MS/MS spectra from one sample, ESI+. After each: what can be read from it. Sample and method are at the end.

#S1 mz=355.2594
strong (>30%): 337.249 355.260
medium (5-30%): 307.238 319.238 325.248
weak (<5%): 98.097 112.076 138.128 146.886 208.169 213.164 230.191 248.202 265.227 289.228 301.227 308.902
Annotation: Fragment formulas: 337.249 C19H33N2O3+, 325.248 C18H33N2O3+, 319.238 C19H31N2O2+, 307.238 C18H31N2O2+, 301.227 C19H29N2O+, 230.191 C16H24N+. C19H35N2O4+; most likely C19H34N2O4 as [M+H]+. No structure assigned. Observed at 300 s.

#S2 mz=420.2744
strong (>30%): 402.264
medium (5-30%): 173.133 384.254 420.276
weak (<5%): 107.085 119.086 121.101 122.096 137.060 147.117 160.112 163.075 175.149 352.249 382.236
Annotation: Peaks explained: 402.264 C24H36NO4+, 384.254 C24H34NO3+, 173.133 C13H17+, 163.075 C10H11O2+. C24H38NO5+; most likely C24H37NO5 as [M+H]+. No structure assigned. Observed at 313 s.

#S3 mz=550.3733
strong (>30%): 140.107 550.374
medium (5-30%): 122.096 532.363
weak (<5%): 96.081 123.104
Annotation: C31H52NO7+; most likely C31H51NO7 as [M+H]+. No structure assigned. Observed at 315 s.

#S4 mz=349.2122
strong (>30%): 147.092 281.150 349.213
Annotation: Fragment formulas: 281.150 C14H21N2O4+, 147.092 C9H11N2+. Ion formula C19H29N2O4+; adduct and structure open. Observed at 318 s.

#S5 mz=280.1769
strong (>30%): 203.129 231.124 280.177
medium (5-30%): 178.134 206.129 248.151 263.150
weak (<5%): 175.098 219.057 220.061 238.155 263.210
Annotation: Assigned ions: 263.150 C13H19N4O2+, 248.151 C12H18N5O+, 231.124 C12H15N4O+, 203.129 C11H15N4+. C13H22N5O2+; most likely C13H21N5O2 as [M+H]+. No structure assigned. Observed at 330 s.

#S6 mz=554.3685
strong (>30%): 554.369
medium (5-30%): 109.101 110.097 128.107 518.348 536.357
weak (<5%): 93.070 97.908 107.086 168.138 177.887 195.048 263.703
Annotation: Peaks explained: 536.357 C30H50NO7+, 110.097 C7H12N+. C30H52NO8+ fits the precursor and fragments; [M+H]+ of C30H51NO8. Structure not assigned. Observed at 332 s.

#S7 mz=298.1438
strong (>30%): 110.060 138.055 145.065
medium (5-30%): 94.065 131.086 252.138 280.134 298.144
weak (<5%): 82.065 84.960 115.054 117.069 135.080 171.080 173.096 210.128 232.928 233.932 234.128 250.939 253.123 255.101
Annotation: Fragment formulas: 280.134 C18H18NO2+, 252.138 C17H18NO+, 145.065 C10H9O+, 138.055 C7H8NO2+, 110.060 C6H8NO+, 94.065 C6H8N+. C18H20NO3+; most likely C18H19NO3 as [M+H]+. No structure assigned. Class: Indanes. Observed at 333 s.

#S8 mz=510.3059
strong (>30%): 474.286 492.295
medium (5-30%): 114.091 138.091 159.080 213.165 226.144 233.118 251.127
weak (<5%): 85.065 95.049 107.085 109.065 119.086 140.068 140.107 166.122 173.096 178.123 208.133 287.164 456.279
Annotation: Fragment formulas: 492.295 C27H42NO7+, 474.286 C27H40NO6+, 138.091 C8H12NO+, 114.091 C6H12NO+. Ion formula C27H44NO8+; adduct and structure open. Observed at 340 s.

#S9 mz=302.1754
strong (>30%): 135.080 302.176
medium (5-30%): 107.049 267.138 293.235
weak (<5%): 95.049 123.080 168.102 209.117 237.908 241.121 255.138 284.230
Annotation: Main product ions: 267.138 C18H19O2+, 135.080 C9H11O+, 107.049 C7H7O+. Ion formula C18H24NO3+; adduct and structure open. Class: Benzene and substituted derivatives. Observed at 356 s.

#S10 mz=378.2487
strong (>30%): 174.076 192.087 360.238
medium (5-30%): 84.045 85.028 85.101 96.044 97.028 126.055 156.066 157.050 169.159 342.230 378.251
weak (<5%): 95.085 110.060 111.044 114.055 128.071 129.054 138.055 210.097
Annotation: Fragment formulas: 360.238 C18H34NO6+, 174.076 C7H12NO4+. C18H36NO7+; most likely C18H35NO7 as [M+H]+. No structure assigned. Observed at 405 s.

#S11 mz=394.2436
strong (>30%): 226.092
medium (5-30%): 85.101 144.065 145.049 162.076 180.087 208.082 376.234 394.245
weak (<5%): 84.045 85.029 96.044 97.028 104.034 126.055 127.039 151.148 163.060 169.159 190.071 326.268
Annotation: Main product ions: 226.092 C7H16NO7+, 208.082 C7H14NO6+. Ion formula C18H36NO8+; adduct and structure open. Observed at 410 s.

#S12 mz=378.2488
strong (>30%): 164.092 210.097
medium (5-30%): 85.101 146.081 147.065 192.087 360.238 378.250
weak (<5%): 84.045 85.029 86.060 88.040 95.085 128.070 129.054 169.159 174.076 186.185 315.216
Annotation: Main product ions: 210.097 C7H16NO6+, 164.092 C6H14NO4+. C18H36NO7+; most likely C18H35NO7 as [M+H]+. No structure assigned. Observed at 431 s.

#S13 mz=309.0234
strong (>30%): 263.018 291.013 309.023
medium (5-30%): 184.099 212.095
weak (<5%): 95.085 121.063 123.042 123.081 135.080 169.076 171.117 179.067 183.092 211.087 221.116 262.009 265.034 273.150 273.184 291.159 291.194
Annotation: Fragment formulas: 291.013 C13H12BrN2O+, 263.018 C12H12BrN2+, 183.092 C12H11N2+. C13H14BrN2O2+; most likely C13H13BrN2O2 as [M+H]+. No structure assigned. Observed at 436 s.

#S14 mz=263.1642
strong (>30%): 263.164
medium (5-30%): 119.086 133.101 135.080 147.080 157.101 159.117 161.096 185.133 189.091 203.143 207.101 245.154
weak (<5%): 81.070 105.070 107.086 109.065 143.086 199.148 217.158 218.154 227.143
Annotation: Fragments: 245.154 C16H21O2+, 147.080 C10H11O+. Level 3: related to the [M+H-H2O]+ ion of artemisinin, CC1CCC2C(C)C(=O)OC3OC4(C)CCC1C32OO4, with +CH2 -O (-1.9793 Da). That gives C16H23O3+. The scaffold is a hypothesis. Observed at 456 s.

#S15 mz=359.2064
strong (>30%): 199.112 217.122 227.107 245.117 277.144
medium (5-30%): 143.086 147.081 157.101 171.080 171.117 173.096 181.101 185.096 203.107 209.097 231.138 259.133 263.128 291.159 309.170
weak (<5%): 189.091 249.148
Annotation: Main product ions: 277.144 C16H21O4+, 245.117 C15H17O3+, 227.107 C15H15O2+. C18H31O7+; most likely C18H30O7 as [M+H]+. No structure assigned. Observed at 476 s.

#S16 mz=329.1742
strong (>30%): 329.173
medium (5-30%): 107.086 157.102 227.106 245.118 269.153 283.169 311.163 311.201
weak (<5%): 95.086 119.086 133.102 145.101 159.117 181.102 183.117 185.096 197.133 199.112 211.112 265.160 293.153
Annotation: Not annotated. Observed at 480 s.

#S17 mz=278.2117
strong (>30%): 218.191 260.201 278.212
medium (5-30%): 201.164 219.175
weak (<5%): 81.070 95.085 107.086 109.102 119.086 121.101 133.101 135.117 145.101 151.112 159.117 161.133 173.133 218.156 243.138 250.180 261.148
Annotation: Main product ions: 260.201 C17H26NO+, 219.175 C15H23O+, 218.191 C15H24N+. Ion formula C17H28NO2+; adduct and structure open. Observed at 501 s.

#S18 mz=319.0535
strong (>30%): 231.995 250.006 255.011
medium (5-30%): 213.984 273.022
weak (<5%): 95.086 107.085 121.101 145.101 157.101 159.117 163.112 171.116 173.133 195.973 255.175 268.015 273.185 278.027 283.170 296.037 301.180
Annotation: No confident match or formula. Observed at 507 s.

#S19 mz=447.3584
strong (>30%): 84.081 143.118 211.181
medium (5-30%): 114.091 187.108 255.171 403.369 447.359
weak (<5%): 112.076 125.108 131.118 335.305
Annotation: Peaks explained: 143.118 C7H15N2O+, 84.081 C5H10N+. Ion formula C27H47N2O3+; adduct and structure open. Observed at 541 s.

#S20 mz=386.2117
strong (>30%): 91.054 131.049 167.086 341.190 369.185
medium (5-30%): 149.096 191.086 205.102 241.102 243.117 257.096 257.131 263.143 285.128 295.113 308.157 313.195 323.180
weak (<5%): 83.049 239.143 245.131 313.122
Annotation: Assigned ions: 369.185 C26H25O2+, 341.190 C25H25O+, 91.054 C7H7+. Best ion formula, uncertain: C26H28NO2+. Observed at 566 s.

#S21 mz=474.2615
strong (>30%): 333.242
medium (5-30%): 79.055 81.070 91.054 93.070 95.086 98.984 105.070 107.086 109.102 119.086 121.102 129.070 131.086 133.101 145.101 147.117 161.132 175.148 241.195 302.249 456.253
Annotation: Fragment formulas: 333.242 C21H33O3+, 133.101 C10H13+, 119.086 C9H11+, 95.086 C7H11+, 93.070 C7H9+, 91.054 C7H7+. LPE 18:4, C23H40NO7P, [M+H]+; lysophosphatidylethanolamine by its class-specific fragments. Observed at 569 s.

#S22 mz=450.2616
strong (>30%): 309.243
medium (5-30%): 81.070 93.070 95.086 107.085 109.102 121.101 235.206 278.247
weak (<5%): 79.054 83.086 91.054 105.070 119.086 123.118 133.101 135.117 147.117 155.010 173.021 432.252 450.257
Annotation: Assigned ions: 309.243 C19H33O3+, 278.247 C18H32NO+, 95.086 C7H11+, 81.070 C6H9+. Lipid: LPE 16:2 (C21H40NO7P, [M+H]+). Observed at 570 s.

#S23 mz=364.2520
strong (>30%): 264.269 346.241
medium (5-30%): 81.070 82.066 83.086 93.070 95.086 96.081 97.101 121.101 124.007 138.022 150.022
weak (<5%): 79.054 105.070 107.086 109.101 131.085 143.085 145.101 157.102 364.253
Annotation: Assigned ions: 346.241 C18H36NO3S+, 264.269 C18H34N+. C18H38NO4S+; most likely C18H37NO4S as [M+H]+. No structure assigned. Observed at 602 s.
Candidates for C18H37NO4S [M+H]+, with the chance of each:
- CCCCCCCCCCCCCC=CC(O)C(N)CS(=O)(=O)O (in silico): 0.20
- something else: 0.80

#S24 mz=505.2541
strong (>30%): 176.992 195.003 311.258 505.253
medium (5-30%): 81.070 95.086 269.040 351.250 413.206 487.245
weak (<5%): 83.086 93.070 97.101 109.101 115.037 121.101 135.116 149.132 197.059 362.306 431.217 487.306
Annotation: Fragments: 487.245 C22H41NaO8P+, 413.206 C19H35NaO6P+, 311.258 C19H35O3+, 269.040 C6H15NaO8P+, 195.003 C3H9NaO6P+, 176.992 C3H7NaO5P+. Lipid LPG 16:1 (C22H43O9P, [M+Na]+); chains and positions are not fixed. Observed at 604 s.

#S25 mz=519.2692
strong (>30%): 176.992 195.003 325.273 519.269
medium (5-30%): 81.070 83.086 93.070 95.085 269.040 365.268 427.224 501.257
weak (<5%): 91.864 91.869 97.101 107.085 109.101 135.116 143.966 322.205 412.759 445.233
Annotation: Main product ions: 501.257 C23H43NaO8P+, 325.273 C20H37O3+, 195.003 C3H9NaO6P+, 176.992 C3H7NaO5P+, 83.086 C6H11+, 81.070 C6H9+. C23H45NaO9P+; most likely C23H45O9P as [M+Na]+. No structure assigned. Class: Glycerophospholipids. Observed at 635 s.

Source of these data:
Source given for the study: environmental samples
Instrument: Q Exactive
Sample metadata: material: dissolved organic matter from seawater (PPL extract); method: C18 reverse phase, Q Exactive, positive ESI; setting: oxycline; extract: solid phase extraction (PPL), methanol
Data set: Lab ETNP 2017 and 2018
Tags: DOM, marine metabolomes
Accession: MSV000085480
